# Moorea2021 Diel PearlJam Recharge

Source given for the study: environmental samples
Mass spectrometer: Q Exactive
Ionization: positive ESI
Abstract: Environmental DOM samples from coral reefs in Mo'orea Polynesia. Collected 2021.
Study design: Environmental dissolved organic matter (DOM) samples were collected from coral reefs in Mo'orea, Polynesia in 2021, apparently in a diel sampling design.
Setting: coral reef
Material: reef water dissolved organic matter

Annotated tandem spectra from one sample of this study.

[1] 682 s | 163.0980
81.0450:328[C4H5N2+] 82.0528:339 95.0605:108[C5H7N2+] 97.0761:145[C5H9N2+] 121.0761:39 122.0714:999[C6H8N3+] 123.0791:321[C6H9N3+•] 136.0871:396[C7H10N3+] 140.0819:165 163.0980:916[precursor]
Assignment: Ion formula C8H11N4+; adduct and structure open.

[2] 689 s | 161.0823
79.0294:161[C4H3N2+] 93.0449:200[C5H5N2+] 95.0604:31 96.0444:30 107.0604:32[C6H7N2+] 119.0606:38[C7H7N2+] 120.0558:598[C6H6N3+] 121.0636:791[C6H7N3+•] 134.0715:123[C7H8N3+] 138.0663:140 161.0824:999[precursor]
Assignment: Ion formula C8H9N4+; adduct and structure open.

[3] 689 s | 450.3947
95.0492:53[C6H7O+] 107.0856:999[C8H11+] 123.1169:93[C9H15+] 133.1013:71[C10H13+] 151.1120:290[C10H15O+] 168.1385:33 169.1224:108[C10H17O2+] 282.2791:65[C18H36NO+]
Assignment: Best ion formula, uncertain: C28H52NO3+.

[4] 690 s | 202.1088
79.0293:83[C4H3N2+] 93.0449:88[C5H5N2+] 120.0557:197[C6H6N3+] 121.0636:55 134.0713:46[C7H8N3+] 136.0872:34 161.0823:999[C8H9N4+] 162.0905:31 175.0981:51[C9H11N4+] 179.0930:207 202.1087:446[precursor]
Assignment: Ion formula C10H12N5+; adduct and structure open.

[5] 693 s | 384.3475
81.0701:196[C6H9+] 83.0858:295[C6H11+] 95.0857:203[C7H11+] 97.0648:76[C6H9O+] 97.1014:276[C7H13+] 107.0855:79[C8H11+] 109.1012:142[C8H13+] 111.1167:150[C8H15+] 114.0914:77[C6H12NO+] 121.1013:148[C9H13+] 123.1167:87[C9H15+] 128.1067:73[C7H14NO+] 135.1170:163[C10H15+] 149.1327:93[C11H17+] 303.3051:217[C22H39+] 321.3156:301[C22H41O+] 338.3420:999[C22H44NO+] 343.1308:370
Assignment: Ion C23H46NO3+, likely [M+H]+ of C23H45NO3; structure open.

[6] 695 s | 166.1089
83.0606:32 107.0605:49[C6H7N2+] 124.0872:487[C6H10N3+] 125.0823:999[C5H9N4+] 148.0870:42 149.0821:172[C7H9N4+] 166.1093:318[precursor]
Assignment: Ion formula C7H12N5+; adduct and structure open.

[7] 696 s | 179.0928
81.0450:53[C4H5N2+] 95.0605:222[C5H7N2+] 96.0557:46[C4H6N3+] 97.0397:36 97.0761:44[C5H9N2+] 110.0714:50[C5H8N3+] 111.0919:36 120.0557:47[C6H6N3+] 122.0714:30 124.0870:31 136.0872:53[C7H10N3+] 137.0823:999[C6H9N4+] 138.0668:46[C6H8N3O+] 138.1027:80 161.0824:61[C8H9N4+] 162.1025:62 179.0931:253[precursor]
Assignment: Ion formula C8H11N4O+; adduct and structure open.

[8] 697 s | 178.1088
86.0238:74 95.0605:380[C5H7N2+] 96.0556:257[C4H6N3+] 98.0713:53[C4H8N3+] 109.0761:99[C6H9N2+] 110.0714:290[C5H8N3+] 120.0557:163[C6H6N3+] 122.0711:69[C6H8N3+] 134.0713:62[C7H8N3+] 135.0663:77[C6H7N4+] 136.0744:62 136.0871:421[C7H10N3+] 137.0823:999[C6H9N4+] 138.0898:51 151.0976:76[C7H11N4+] 154.0972:66 161.0824:718[C8H9N4+] 178.1086:778[precursor]
Assignment: Ion formula C8H12N5+; adduct and structure open.

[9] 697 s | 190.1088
80.0497:126[C5H6N+] 85.0398:70 107.0608:59[C6H7N2+] 108.0557:107[C5H6N3+] 108.0637:41 110.0716:48[C5H8N3+] 122.0715:70[C6H8N3+] 124.0872:101[C6H10N3+] 132.0558:41[C7H6N3+] 148.0744:31 148.0869:74[C8H10N3+] 149.0822:999[C7H9N4+] 150.0901:88 163.0981:56[C8H11N4+] 167.0070:37 173.0824:138[C9H9N4+] 190.1091:234[precursor]
Assignment: Ion formula C9H12N5+; adduct and structure open.

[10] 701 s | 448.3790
81.0701:53[C6H9+] 93.0701:35 95.0856:53[C7H11+] 109.1013:105[C8H13+] 119.0858:36 137.0963:41[C9H13O+] 154.1228:535[C9H16NO+] 156.1387:52[C9H18NO+] 186.1491:999[C10H20NO2+] 398.3426:57[C27H44NO+] 416.3523:75[C27H46NO2+] 448.3792:238[precursor]
Assignment: Best ion formula, uncertain: C28H50NO3+.

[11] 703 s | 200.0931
77.0138:44[C4HN2+] 81.0449:41[C4H5N2+] 90.9767:41 105.0449:44[C6H5N2+] 109.0397:345 118.0401:686[C6H4N3+] 122.0714:45[C6H8N3+] 132.0557:175[C7H6N3+] 133.0637:192[C7H7N3+•] 136.0507:879 159.0668:867[C8H7N4+] 160.0746:929[C8H8N4+•] 173.0825:129[C9H9N4+] 177.0775:45 200.0932:999[precursor]
Assignment: Ion formula C10H10N5+; adduct and structure open.

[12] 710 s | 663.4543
327.0784:240 383.1417:382[C22H24O4P+] 439.2039:629[C26H32O4P+] 495.2667:999[C30H40O4P+] 551.3290:586[C34H48O4P+] 607.3922:316[C38H56O4P+] 663.4517:90[precursor]
Assignment: Tris(2,4-di-tert-butylphenyl)phosphate, C42H63O4P, [M+H]+, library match (level 2). SMILES CC(C)(C)c1ccc(OP(=O)(Oc2ccc(C(C)(C)C)cc2C(C)(C)C)Oc2ccc(C(C)(C)C)cc2C(C)(C)C)c(C(C)(C)C)c1. Belongs to Organic phosphoric acids and derivatives.
